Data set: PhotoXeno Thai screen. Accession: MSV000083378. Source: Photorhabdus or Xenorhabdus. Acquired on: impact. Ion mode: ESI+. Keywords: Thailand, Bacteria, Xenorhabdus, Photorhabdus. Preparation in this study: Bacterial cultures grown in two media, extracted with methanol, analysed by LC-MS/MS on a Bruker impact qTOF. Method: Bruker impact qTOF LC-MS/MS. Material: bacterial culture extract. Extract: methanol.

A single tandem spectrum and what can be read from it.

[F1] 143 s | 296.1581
117.056:178 118.064:154[C8H8N+] 129.069:101[C10H9+] 130.065:108[C9H8N+] 132.080:81[C9H10N+] 143.072:59 144.080:59[C10H10N+] 146.060:275[C9H8NO+] 146.096:85[C10H12N+] 156.080:417[C11H10N+] 157.085:68 158.096:188[C11H12N+] 163.087:64[C9H11N2O+] 173.107:81[C11H13N2+] 174.091:81[C11H12NO+] 175.087:135[C10H11N2O+] 184.076:140[C12H10NO+] 201.102:51[C12H13N2O+] 202.086:999[C12H12NO2+] 203.089:133 215.118:102[C13H15N2O+] 233.128:56[C13H17N2O2+] 235.108:64[C12H15N2O3+] 243.113:88[C14H15N2O2+] 260.139:150[C14H18N3O2+] 261.124:144[C14H17N2O3+] 279.134:413[C14H19N2O4+] 280.138:67
Best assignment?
Formula only (level 4): C14H21N3O4, [M+H]+.
